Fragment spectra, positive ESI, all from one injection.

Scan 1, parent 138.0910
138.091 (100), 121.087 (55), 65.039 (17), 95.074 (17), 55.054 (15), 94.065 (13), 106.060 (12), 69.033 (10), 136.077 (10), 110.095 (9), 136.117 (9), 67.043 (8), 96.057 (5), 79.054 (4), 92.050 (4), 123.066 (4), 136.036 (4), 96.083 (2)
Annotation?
Ion C8H12NO+, likely [M+H]+ of C8H11NO; structure open. (p = 0.92). Elutes at 1158 s.
Peak assignments: 55.054: C4H7+ (C4H5NO lost); 65.039: C5H5+ (C3H7NO lost); 69.033: C4H5O+ (C4H7N lost); 79.054: C6H7+ (C2H5NO lost); 94.065: C6H8N+ (C2H4O lost); 110.095: C7H12N+ (CO lost); 121.087: C8H11N+•; 138.091: C8H12NO+ (precursor)
Candidates for C8H11NO [M+H]+, with the chance of each: 1,2,3,4,5,6-hexahydro-7H-cyclopenta[b]pyridin-7-one, O=C1CCC2=C1NCCC2 (0.13); not listed (0.87)

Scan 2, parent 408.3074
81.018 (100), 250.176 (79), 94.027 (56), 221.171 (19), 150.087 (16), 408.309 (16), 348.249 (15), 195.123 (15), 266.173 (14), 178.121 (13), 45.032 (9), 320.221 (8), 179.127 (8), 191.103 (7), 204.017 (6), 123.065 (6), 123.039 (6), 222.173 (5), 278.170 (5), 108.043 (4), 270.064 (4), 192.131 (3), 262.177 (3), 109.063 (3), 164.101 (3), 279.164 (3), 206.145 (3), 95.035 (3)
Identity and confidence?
No annotation. Elutes at 1161 s.

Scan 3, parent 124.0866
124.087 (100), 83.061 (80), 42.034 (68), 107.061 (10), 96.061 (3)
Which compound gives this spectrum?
Ion formula C6H10N3+; adduct and structure open. (p = 1.00). Elutes at 1178 s.
Peak assignments: 42.034: C2H4N+ (C4H6N2 lost); 83.061: C4H7N2+ (C2H3N lost); 107.061: C6H7N2+ (NH3 lost); 124.087: C6H10N3+ (precursor)

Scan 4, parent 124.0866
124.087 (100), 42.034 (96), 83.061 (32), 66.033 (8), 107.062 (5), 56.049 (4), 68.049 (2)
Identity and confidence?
Ion formula C6H10N3+; adduct and structure open. Possibly formed in the source. (p = 0.98). Elutes at 1181 s.
Peak assignments: 42.034: C2H4N+ (C4H6N2 lost); 56.049: C3H6N+ (C3H4N2 lost); 66.033: C4H4N+ (C2H6N2 lost); 83.061: C4H7N2+ (C2H3N lost); 124.087: C6H10N3+ (precursor)

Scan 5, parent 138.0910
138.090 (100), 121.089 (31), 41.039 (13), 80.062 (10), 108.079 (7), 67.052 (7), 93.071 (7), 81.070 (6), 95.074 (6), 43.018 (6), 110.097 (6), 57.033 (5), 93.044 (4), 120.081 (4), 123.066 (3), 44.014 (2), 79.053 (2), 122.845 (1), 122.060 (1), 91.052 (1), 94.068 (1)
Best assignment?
Ion C8H12NO+, likely [M+H]+ of C8H11NO; structure open. (p = 0.96). Elutes at 1183 s.
Peak assignments: 41.039: C3H5+ (C5H7NO lost); 43.018: C2H3O+ (C6H9N lost); 57.033: C3H5O+ (C5H7N lost); 81.070: C6H9+ (C2H3NO lost); 93.071: C7H9+ (CH3NO lost); 110.097: C7H12N+ (CO lost); 120.081: C8H10N+ (H2O lost); 121.089: C8H11N+•; 138.090: C8H12NO+ (precursor)
Candidates for C8H11NO [M+H]+, with the chance of each: CC1=CCC(C=NO)=CC1 (0.12); 5-methyl-4-propan-2-ylidene-2H-pyrrol-3-one, CC1=NCC(=O)C1=C(C)C (0.06); 5-oxa-1-azatricyclo[5.2.1.04,10]dec-7-ene, C1=C2COC3CCN(C1)C23 (0.05); not listed (0.77)

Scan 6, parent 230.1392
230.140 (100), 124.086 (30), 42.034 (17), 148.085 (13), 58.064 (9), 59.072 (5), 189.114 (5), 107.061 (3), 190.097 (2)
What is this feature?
Ion formula C12H16N5+; adduct and structure open. (p = 0.94). Elutes at 1185 s.
Peak assignments: 42.034: C2H4N+; 58.064: C3H8N+; 107.061: C6H7N2+; 124.086: C6H10N3+; 230.140: C12H16N5+ (precursor)

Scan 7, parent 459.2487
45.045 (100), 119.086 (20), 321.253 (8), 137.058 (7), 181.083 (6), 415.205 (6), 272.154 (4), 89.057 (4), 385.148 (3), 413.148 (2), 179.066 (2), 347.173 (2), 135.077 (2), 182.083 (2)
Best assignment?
Not annotated. Elutes at 1195 s.

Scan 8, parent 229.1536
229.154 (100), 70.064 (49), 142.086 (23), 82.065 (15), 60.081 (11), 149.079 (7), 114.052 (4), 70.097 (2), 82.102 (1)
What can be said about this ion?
Ion formula C11H21N2O3+; adduct and structure open. (p = 0.99). Elutes at 1197 s.
Peak assignments: 60.081: C3H10N+; 70.064: C4H8N+; 82.065: C5H8N+; 142.086: C7H12NO2+ (C4H9NO lost); 229.154: C11H21N2O3+ (precursor)
Candidates for C11H20N2O3 [M]+, with the chance of each: Tmap, CC(C(=O)N1CCCC1C(=O)[O-])[N+](C)(C)C (0.30); not listed (0.70)

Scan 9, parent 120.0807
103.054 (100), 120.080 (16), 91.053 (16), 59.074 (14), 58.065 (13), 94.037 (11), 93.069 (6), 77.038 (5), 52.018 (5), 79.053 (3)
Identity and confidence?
Ion formula C8H10N+; adduct and structure open. (p = 1.00). Elutes at 1203 s.
Peak assignments: 52.018: C3H2N+ (C5H8 lost); 77.038: C6H5+ (C2H5N lost); 93.069: C7H9+ (HCN lost); 103.054: C8H7+ (NH3 lost); 120.080: C8H10N+ (precursor)

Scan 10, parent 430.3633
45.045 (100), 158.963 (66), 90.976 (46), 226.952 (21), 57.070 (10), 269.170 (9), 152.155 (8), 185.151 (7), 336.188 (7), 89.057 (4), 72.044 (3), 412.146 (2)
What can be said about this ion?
No annotation. Elutes at 1204 s.

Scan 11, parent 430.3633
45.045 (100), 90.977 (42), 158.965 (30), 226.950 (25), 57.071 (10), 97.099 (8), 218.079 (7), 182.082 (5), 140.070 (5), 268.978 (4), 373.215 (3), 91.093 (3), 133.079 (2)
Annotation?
No confident match or formula. Elutes at 1209 s.

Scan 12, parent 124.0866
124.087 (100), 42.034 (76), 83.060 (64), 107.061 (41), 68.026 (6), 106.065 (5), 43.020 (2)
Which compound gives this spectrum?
Ion formula C6H10N3+; adduct and structure open. (p = 1.00). Elutes at 1212 s.
Peak assignments: 42.034: C2H4N+ (C4H6N2 lost); 83.060: C4H7N2+ (C2H3N lost); 107.061: C6H7N2+ (NH3 lost); 124.087: C6H10N3+ (precursor)

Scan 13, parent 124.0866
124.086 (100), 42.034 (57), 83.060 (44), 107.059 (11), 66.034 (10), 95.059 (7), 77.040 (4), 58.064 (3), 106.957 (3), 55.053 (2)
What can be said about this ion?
Ion formula C6H10N3+; adduct and structure open. (p = 1.00). Elutes at 1214 s.
Peak assignments: 42.034: C2H4N+ (C4H6N2 lost); 66.034: C4H4N+ (C2H6N2 lost); 83.060: C4H7N2+ (C2H3N lost); 95.059: C5H7N2+ (CH3N lost); 107.059: C6H7N2+ (NH3 lost); 124.086: C6H10N3+ (precursor)

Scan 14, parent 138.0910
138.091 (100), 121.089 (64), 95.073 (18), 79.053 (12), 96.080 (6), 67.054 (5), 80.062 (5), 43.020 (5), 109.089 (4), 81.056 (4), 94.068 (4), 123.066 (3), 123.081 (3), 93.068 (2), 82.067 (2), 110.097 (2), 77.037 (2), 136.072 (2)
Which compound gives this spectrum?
Ion formula C8H12NO+; adduct and structure open. (p = 0.99). Elutes at 1215 s.
Peak assignments: 67.054: C5H7+ (C3H5NO lost); 79.053: C6H7+ (C2H5NO lost); 121.089: C8H11N+•; 138.091: C8H12NO+ (precursor)
Candidates, with the chance of each: 2,4,6-Trimethylpyridine 1-oxide, Cc1cc(C)[n+]([O-])c(C)c1 as [M+H]+ (0.17); 1-hydroxy-3,4,5-trimethylpyridin-1-ium, Cc1c[n+](O)cc(C)c1C as [M]+ (0.09); 1-hydroxy-2,3,4-trimethylpyridin-1-ium, Cc1cc[n+](O)c(C)c1C as [M]+ (0.09); 1-hydroxy-2,3,6-trimethylpyridin-1-ium, Cc1ccc(C)[n+](O)c1C as [M]+ (0.08); 2,4,5-trimethyl-1-oxidopyridin-1-ium, Cc1cc(C)[n+]([O-])cc1C as [M+H]+ (0.04); not listed (0.53)

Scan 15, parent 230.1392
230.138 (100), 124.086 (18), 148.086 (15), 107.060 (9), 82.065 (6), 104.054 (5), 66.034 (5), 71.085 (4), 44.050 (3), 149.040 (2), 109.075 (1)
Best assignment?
Ion formula C12H16N5+; adduct and structure open. Likely class: Diazines. (p = 0.94). Elutes at 1218 s.
Peak assignments: 44.050: C2H6N+; 66.034: C4H4N+; 71.085: C5H11+; 82.065: C5H8N+; 107.060: C6H7N2+; 109.075: C6H9N2+; 124.086: C6H10N3+; 148.086: C8H10N3+ (C4H6N2 lost); 230.138: C12H16N5+ (precursor)

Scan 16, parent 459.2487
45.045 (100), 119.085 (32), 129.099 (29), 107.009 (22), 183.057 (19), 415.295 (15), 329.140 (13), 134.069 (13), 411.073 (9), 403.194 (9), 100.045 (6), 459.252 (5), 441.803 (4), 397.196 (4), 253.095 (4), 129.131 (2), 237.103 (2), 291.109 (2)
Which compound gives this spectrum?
Unassigned. Elutes at 1228 s.

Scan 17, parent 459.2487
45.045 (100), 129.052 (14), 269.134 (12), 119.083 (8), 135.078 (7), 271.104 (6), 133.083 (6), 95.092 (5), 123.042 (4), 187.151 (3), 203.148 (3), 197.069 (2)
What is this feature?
Unassigned. Elutes at 1230 s.

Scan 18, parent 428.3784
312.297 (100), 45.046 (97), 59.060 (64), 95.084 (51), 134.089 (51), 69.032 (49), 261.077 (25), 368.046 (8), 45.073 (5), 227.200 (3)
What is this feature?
Unknown. Elutes at 1233 s.

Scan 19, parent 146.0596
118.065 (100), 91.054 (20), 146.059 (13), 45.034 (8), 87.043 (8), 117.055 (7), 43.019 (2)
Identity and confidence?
Ion formula C9H8NO+; adduct and structure open. (p = 1.00). Elutes at 1241 s.
Peak assignments: 91.054: C7H7+ (C2HNO lost); 118.065: C8H8N+ (CO lost); 146.059: C9H8NO+ (precursor)

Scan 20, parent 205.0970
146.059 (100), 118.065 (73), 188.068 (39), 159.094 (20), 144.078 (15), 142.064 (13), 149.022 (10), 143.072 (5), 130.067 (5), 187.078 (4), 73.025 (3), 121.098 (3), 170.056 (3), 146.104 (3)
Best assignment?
Tryptophan, C11H12N2O2, [M+H]+, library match (level 2). SMILES NC(Cc1c[nH]c2ccccc12)C(=O)O Regioisomers cannot be ruled out by MS2. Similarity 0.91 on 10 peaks. Elutes at 1242 s.
Peak assignments: 118.065: C8H8N+ (*c1c[nH]c2ccccc12); 142.064: C10H8N+ (CH5NO2 lost); 146.059: C9H8NO+ (C2H5NO lost)

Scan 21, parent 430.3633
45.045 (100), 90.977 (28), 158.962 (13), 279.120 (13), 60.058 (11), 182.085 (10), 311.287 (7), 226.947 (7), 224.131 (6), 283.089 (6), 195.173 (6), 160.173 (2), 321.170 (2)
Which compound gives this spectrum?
Unassigned. Elutes at 1243 s.

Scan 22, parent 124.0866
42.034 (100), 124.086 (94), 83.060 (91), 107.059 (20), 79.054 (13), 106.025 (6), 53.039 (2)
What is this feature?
Ion formula C6H10N3+; adduct and structure open. (p = 1.00). Elutes at 1244 s.
Peak assignments: 42.034: C2H4N+ (C4H6N2 lost); 83.060: C4H7N2+ (C2H3N lost); 124.086: C6H10N3+ (precursor)

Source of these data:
Sample origin: Homo sapiens
MS platform: 6545 Q-TOF LC/MS
Data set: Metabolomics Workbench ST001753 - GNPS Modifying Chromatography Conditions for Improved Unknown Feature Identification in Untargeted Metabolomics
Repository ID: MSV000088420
